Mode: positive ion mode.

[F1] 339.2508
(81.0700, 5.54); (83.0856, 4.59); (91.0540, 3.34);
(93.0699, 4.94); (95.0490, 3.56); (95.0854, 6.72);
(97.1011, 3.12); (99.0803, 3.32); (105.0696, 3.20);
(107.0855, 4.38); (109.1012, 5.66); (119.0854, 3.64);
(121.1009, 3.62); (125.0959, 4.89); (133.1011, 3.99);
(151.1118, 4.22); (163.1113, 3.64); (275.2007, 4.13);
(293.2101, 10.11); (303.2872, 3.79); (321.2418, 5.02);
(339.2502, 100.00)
Unassigned. Retention 335 s.

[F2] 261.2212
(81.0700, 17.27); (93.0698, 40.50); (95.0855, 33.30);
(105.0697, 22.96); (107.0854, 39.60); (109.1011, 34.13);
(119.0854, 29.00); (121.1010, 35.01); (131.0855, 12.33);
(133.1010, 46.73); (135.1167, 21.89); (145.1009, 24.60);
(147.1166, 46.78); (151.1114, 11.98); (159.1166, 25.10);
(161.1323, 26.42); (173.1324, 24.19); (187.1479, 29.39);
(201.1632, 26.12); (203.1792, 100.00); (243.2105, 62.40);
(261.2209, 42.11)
Ion formula C18H29O+; adduct and structure open. May be an in-source fragment. Retention 329 s.
Annotated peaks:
- 81.0700 C6H9+
- 93.0698 C7H9+
- 95.0855 C7H11+
- 105.0697 C8H9+
- 107.0854 C8H11+
- 109.1011 C8H13+
- 119.0854 C9H11+
- 121.1010 C9H13+
- 131.0855 C10H11+
- 133.1010 C10H13+
- 135.1167 C10H15+
- 145.1009 C11H13+
- 147.1166 C11H15+
- 151.1114 C10H15O+
- 159.1166 C12H15+
- 161.1323 C12H17+
- 173.1324 C13H17+
- 187.1479 C14H19+
- 201.1632 C15H21+
- 203.1792 C15H23+
- 243.2105 C18H27+
- 261.2209 precursor

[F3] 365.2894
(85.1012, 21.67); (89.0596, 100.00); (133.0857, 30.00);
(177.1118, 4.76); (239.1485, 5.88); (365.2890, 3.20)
Ion formula C19H41O6+; adduct and structure open. Likely class: Organooxygen compounds. Retention 331 s.
Annotated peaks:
- 85.1012 C6H13+
- 89.0596 C4H9O2+
- 133.0857 C6H13O3+
- 177.1118 C8H17O4+
- 239.1485 C10H23O6+
- 365.2890 precursor

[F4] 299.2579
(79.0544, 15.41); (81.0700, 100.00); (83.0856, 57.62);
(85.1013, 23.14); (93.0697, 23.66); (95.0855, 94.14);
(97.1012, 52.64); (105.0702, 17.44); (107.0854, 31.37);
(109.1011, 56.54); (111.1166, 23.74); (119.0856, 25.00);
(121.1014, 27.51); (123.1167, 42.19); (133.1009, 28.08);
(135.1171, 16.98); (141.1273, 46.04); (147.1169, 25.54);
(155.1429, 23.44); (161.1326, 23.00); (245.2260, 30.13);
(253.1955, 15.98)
Ion formula C18H35O3+; adduct and structure open. Retention 334 s.
Annotated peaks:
- 79.0544 C6H7+
- 81.0700 C6H9+
- 83.0856 C6H11+
- 85.1013 C6H13+
- 93.0697 C7H9+
- 95.0855 C7H11+
- 97.1012 C7H13+
- 105.0702 C8H9+
- 107.0854 C8H11+
- 109.1011 C8H13+
- 111.1166 C8H15+
- 119.0856 C9H11+
- 121.1014 C9H13+
- 123.1167 C9H15+
- 133.1009 C10H13+
- 135.1171 C10H15+
- 141.1273 C9H17O+
- 147.1169 C11H15+
- 155.1429 C10H19O+
- 161.1326 C12H17+
- 245.2260 C18H29+

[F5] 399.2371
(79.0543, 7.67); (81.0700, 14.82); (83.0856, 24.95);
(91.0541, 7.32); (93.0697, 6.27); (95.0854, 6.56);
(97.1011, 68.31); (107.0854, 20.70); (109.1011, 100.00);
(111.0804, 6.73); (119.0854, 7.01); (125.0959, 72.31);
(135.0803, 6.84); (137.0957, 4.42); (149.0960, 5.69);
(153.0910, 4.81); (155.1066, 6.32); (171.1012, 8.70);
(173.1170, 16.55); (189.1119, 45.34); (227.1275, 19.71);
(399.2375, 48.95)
Ion formula C21H35O7+; adduct and structure open. May be an in-source fragment. Retention 334 s.
Annotated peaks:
- 79.0543 C6H7+
- 81.0700 C6H9+
- 83.0856 C6H11+
- 91.0541 C7H7+
- 93.0697 C7H9+
- 95.0854 C7H11+
- 97.1011 C7H13+
- 107.0854 C8H11+
- 109.1011 C8H13+
- 111.0804 C7H11O+
- 119.0854 C9H11+
- 125.0959 C8H13O+
- 135.0803 C9H11O+
- 137.0957 C9H13O+
- 149.0960 C10H13O+
- 153.0910 C9H13O2+
- 155.1066 C9H15O2+
- 171.1012 C9H15O3+
- 173.1170 C9H17O3+
- 189.1119 C9H17O4+
- 227.1275 C12H19O4+
- 399.2375 precursor

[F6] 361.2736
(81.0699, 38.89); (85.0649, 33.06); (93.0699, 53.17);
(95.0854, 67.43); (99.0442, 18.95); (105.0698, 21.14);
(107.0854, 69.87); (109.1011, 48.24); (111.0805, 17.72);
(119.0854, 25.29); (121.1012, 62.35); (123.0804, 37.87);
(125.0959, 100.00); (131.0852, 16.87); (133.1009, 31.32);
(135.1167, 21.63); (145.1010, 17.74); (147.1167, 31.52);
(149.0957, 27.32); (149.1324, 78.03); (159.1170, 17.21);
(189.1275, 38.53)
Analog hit: FA 18:4 ethyl ester | [M+H]+ | delta +56.0262 | +C3H4O. 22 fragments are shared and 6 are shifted. So [M+H]+ of C23H36O3. The formula is firmer than the structure. Retention 338 s.
Annotated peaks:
- 81.0699 C6H9+
- 85.0649 C5H9O+
- 93.0699 C7H9+
- 95.0854 C7H11+
- 105.0698 C8H9+
- 107.0854 C8H11+
- 109.1011 C8H13+
- 111.0805 C7H11O+
- 119.0854 C9H11+
- 121.1012 C9H13+
- 123.0804 C8H11O+
- 125.0959 C8H13O+
- 131.0852 C10H11+
- 133.1009 C10H13+
- 135.1167 C10H15+
- 145.1010 C11H13+
- 147.1167 C11H15+
- 149.0957 C10H13O+
- 149.1324 C11H17+
- 159.1170 C12H15+
- 189.1275 C13H17O+

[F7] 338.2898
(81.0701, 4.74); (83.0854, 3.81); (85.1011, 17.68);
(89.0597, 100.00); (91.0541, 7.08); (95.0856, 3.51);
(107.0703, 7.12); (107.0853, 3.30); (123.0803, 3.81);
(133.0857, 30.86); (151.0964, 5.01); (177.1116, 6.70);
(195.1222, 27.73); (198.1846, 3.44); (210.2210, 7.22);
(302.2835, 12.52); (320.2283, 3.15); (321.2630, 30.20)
C17H40NO5+; most likely C17H36O5 as [M+NH4]+. No structure assigned. Retention 332 s.
Annotated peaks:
- 81.0701 C6H9+
- 85.1011 C6H13+
- 91.0541 C7H7+
- 107.0703 C4H11O3+
- 151.0964 C6H15O4+
- 195.1222 C8H19O5+
- 210.2210 C14H28N+
- 321.2630 C17H37O5+
Candidates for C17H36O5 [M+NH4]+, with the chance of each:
- 41% 2-[2-[2-(2-nonoxyethoxy)ethoxy]ethoxy]ethanol, CCCCCCCCCOCCOCCOCCOCCO
- 3% 2-[2-[2-[2-(7-methyloctoxy)ethoxy]ethoxy]ethoxy]ethanol, CC(C)CCCCCCOCCOCCOCCOCCO
- 56% something else

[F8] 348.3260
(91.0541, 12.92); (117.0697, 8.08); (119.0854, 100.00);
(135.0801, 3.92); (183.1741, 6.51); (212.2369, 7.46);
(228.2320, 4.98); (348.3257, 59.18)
Tentative composition C23H42NO+. Retention 320 s.
Annotated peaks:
- 91.0541 C7H7+
- 117.0697 C9H9+
- 119.0854 C9H11+
- 183.1741 C12H23O+
- 212.2369 C14H30N+
- 228.2320 C14H30NO+
- 348.3257 precursor

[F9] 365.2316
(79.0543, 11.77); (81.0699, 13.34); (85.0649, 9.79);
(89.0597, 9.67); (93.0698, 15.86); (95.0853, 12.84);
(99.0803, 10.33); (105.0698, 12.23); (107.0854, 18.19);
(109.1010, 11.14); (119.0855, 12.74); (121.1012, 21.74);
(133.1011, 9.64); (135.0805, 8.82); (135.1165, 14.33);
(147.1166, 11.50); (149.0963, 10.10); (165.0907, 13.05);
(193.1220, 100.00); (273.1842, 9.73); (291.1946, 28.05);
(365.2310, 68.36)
Ion formula C21H33O5+; adduct and structure open. Retention 324 s.
Annotated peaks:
- 79.0543 C6H7+
- 81.0699 C6H9+
- 85.0649 C5H9O+
- 93.0698 C7H9+
- 95.0853 C7H11+
- 99.0803 C6H11O+
- 105.0698 C8H9+
- 107.0854 C8H11+
- 109.1010 C8H13+
- 119.0855 C9H11+
- 121.1012 C9H13+
- 133.1011 C10H13+
- 135.0805 C9H11O+
- 135.1165 C10H15+
- 147.1166 C11H15+
- 149.0963 C10H13O+
- 165.0907 C10H13O2+
- 193.1220 C12H17O2+
- 273.1842 C18H25O2+
- 291.1946 C18H27O3+
- 365.2310 precursor

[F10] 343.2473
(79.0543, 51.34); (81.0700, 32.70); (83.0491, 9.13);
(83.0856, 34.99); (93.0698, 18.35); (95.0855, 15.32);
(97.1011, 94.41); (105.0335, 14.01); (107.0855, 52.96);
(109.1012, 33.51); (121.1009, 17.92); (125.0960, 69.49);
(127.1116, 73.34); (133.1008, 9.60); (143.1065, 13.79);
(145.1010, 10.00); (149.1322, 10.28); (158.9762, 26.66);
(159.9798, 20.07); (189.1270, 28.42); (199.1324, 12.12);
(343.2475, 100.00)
Ion formula C19H35O5+; adduct and structure open. Another ion of the same compound would help confirm this. Retention 325 s.
Annotated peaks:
- 79.0543 C6H7+
- 81.0700 C6H9+
- 83.0491 C5H7O+
- 83.0856 C6H11+
- 93.0698 C7H9+
- 95.0855 C7H11+
- 97.1011 C7H13+
- 105.0335 C7H5O+
- 107.0855 C8H11+
- 109.1012 C8H13+
- 121.1009 C9H13+
- 125.0960 C8H13O+
- 127.1116 C8H15O+
- 133.1008 C10H13+
- 143.1065 C8H15O2+
- 145.1010 C11H13+
- 149.1322 C11H17+
- 199.1324 C11H19O3+
- 343.2475 precursor

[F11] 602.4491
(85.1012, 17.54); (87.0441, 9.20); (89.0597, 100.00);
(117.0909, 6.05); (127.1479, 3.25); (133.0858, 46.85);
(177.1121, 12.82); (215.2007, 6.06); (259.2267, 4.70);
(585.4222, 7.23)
Level 3: related to the [M+NH4]+ ion of Polidocanol, CCCCCCCCCCCCOCCOCCOCCOCCOCCOCCOCCOCCOCCO, with +O -CH2 (+1.9793 Da). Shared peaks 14, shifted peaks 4. So [M+NH4]+ of C29H60O11. The scaffold is a hypothesis. Retention 334 s.
Annotated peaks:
- 85.1012 C6H13+
- 87.0441 C4H7O2+
- 89.0597 C4H9O2+
- 117.0909 C6H13O2+
- 127.1479 C9H19+
- 133.0858 C6H13O3+
- 177.1121 C8H17O4+
- 215.2007 C13H27O2+
- 259.2267 C15H31O3+
- 585.4222 C29H61O11+

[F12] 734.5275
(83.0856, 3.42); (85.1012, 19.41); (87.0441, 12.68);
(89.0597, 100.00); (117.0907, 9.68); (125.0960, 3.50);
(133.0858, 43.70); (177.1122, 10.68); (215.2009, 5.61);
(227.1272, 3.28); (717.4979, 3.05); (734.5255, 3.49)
C35H76NO14+; most likely C35H72O14 as [M+NH4]+. No structure assigned. Likely class: Organooxygen compounds. Retention 333 s.
Annotated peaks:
- 85.1012 C6H13+
- 87.0441 C4H7O2+
- 89.0597 C4H9O2+
- 117.0907 C6H13O2+
- 133.0858 C6H13O3+
- 177.1122 C8H17O4+
- 215.2009 C13H27O2+
- 734.5255 precursor
Candidates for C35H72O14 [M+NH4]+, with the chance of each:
- 48% CCCCCCCCCOCCOCCOCCOCCOCCOCCOCCOCCOCCOCCOCCOCCOCCO
- 52% something else

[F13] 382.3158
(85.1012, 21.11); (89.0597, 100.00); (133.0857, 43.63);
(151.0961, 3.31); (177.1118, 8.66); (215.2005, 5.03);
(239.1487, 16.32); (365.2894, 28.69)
C19H44NO6+; most likely C19H40O6 as [M+NH4]+. No structure assigned. Likely class: Organooxygen compounds. Retention 331 s.
Annotated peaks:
- 85.1012 C6H13+
- 89.0597 C4H9O2+
- 133.0857 C6H13O3+
- 177.1118 C8H17O4+
- 239.1487 C10H23O6+
- 365.2894 C19H41O6+
Candidates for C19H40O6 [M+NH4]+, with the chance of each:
- 30% 3,6,9,12,15-Pentaoxatetracosan-1-ol, CCCCCCCCCOCCOCCOCCOCCOCCO
- 5% CC(C)CCCCCCOCCOCCOCCOCCOCCO
- 3% CCCCCC(C)CCOCCOCCOCCOCCOCCO
- 62% something else

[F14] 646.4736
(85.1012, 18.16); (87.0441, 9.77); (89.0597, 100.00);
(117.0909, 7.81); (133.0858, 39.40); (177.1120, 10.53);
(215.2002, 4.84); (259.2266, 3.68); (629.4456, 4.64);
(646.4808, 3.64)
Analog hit: Polidocanol | CCCCCCCCCCCCOCCOCCOCCOCCOCCOCCOCCOCCOCCO | [M+NH4]+ | delta +46.0055 | +CH2O2. 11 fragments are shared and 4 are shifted. Likely C31H64O12, observed as [M+NH4]+. The scaffold is a hypothesis. Retention 333 s.
Annotated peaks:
- 85.1012 C6H13+
- 87.0441 C4H7O2+
- 89.0597 C4H9O2+
- 117.0909 C6H13O2+
- 133.0858 C6H13O3+
- 177.1120 C8H17O4+
- 215.2002 C13H27O2+
- 259.2266 C15H31O3+
- 629.4456 C31H65O12+

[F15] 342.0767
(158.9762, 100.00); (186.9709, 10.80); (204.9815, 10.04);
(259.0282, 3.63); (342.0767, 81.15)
[M+H]+, C15H17Cl2N3O2, CCCC1COC(Cn2cncn2)(c2ccc(Cl)cc2Cl)O1, Propiconazole [level 2]. Retention 327 s.
Annotated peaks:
- 158.9762 C7H5Cl2+
- 186.9709 C8H5Cl2O+
- 204.9815 C8H7Cl2O2+
- 259.0282 C12H13Cl2O2+ (*C1(c2ccc(Cl)cc2Cl)OCC(CCC)O1)
- 342.0767 precursor

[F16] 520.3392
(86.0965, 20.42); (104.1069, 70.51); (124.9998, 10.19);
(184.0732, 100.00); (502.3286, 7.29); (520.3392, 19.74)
[M+H]+ of LPC 18:2, C26H50NO7P (rule-based lipid annotation). Retention 336 s.
Annotated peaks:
- 86.0965 C5H12N+
- 104.1069 C5H14NO+
- 124.9998 C2H6O4P+
- 184.0732 C5H15NO4P+
- 502.3286 C26H49NO6P+
- 520.3392 precursor

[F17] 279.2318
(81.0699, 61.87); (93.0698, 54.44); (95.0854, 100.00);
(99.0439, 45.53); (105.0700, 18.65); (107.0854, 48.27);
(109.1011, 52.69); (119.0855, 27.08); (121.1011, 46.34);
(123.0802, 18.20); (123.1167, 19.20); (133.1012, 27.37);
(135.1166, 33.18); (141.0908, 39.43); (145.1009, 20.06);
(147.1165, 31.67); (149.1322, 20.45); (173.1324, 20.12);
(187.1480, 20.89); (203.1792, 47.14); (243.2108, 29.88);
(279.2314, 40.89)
Ion formula C18H31O2+; adduct and structure open. Likely class: Fatty Acyls. Retention 328 s.
Annotated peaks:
- 81.0699 C6H9+
- 93.0698 C7H9+
- 95.0854 C7H11+
- 99.0439 C5H7O2+
- 105.0700 C8H9+
- 107.0854 C8H11+
- 109.1011 C8H13+
- 119.0855 C9H11+
- 121.1011 C9H13+
- 123.0802 C8H11O+
- 123.1167 C9H15+
- 133.1012 C10H13+
- 135.1166 C10H15+
- 141.0908 C8H13O2+
- 145.1009 C11H13+
- 147.1165 C11H15+
- 149.1322 C11H17+
- 203.1792 C15H23+
- 243.2108 C18H27+
- 279.2314 precursor

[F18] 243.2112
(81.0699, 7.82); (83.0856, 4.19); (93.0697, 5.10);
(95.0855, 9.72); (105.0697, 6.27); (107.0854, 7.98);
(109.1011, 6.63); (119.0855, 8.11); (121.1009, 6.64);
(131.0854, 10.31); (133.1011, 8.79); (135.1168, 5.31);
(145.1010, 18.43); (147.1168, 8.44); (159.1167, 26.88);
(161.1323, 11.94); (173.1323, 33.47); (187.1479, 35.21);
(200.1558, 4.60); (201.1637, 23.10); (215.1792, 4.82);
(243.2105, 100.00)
Ion formula C18H27+; adduct and structure open. May be an in-source fragment. Retention 331 s.
Annotated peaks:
- 81.0699 C6H9+
- 83.0856 C6H11+
- 93.0697 C7H9+
- 95.0855 C7H11+
- 105.0697 C8H9+
- 107.0854 C8H11+
- 109.1011 C8H13+
- 119.0855 C9H11+
- 121.1009 C9H13+
- 131.0854 C10H11+
- 133.1011 C10H13+
- 135.1168 C10H15+
- 145.1010 C11H13+
- 147.1168 C11H15+
- 159.1167 C12H15+
- 161.1323 C12H17+
- 173.1323 C13H17+
- 187.1479 C14H19+
- 200.1558 C15H20+•
- 201.1637 C15H21+
- 215.1792 C16H23+
- 243.2105 precursor

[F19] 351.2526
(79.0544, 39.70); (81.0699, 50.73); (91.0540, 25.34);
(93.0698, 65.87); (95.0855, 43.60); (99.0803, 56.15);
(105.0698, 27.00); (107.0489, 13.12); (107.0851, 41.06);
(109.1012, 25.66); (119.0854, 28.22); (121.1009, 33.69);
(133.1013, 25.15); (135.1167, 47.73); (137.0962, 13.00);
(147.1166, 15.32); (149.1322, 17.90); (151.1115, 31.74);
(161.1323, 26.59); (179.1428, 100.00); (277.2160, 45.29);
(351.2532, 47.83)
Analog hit: FA 18:3;O | [M+H]+ | delta +56.0262 | +C3H4O. 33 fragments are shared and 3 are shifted. Likely C21H34O4, observed as [M+H]+. The formula is firmer than the structure. Retention 338 s.
Annotated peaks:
- 79.0544 C6H7+
- 81.0699 C6H9+
- 91.0540 C7H7+
- 93.0698 C7H9+
- 95.0855 C7H11+
- 99.0803 C6H11O+
- 105.0698 C8H9+
- 107.0489 C7H7O+
- 107.0851 C8H11+
- 109.1012 C8H13+
- 119.0854 C9H11+
- 121.1009 C9H13+
- 133.1013 C10H13+
- 135.1167 C10H15+
- 137.0962 C9H13O+
- 147.1166 C11H15+
- 149.1322 C11H17+
- 151.1115 C10H15O+
- 161.1323 C12H17+
- 179.1428 C12H19O+
- 277.2160 C18H29O2+
- 351.2532 precursor

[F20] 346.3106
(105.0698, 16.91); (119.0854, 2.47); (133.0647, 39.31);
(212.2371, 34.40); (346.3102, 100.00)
C23H40NO+; most likely C23H40NO as [M]+. No structure assigned. Retention 335 s.
Annotated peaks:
- 105.0698 C8H9+
- 119.0854 C9H11+
- 133.0647 C9H9O+
- 212.2371 C14H30N+
- 346.3102 precursor
Candidates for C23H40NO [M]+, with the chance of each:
- 18% CCCCCCCCCCCC[N+](C)(C)Cc1ccc(C(C)=O)cc1 (in silico)
- 82% something else

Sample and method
Organism listed for the study: Homo sapiens
Instrument: Q Exactive
Project: Homechem LCMS data
MassIVE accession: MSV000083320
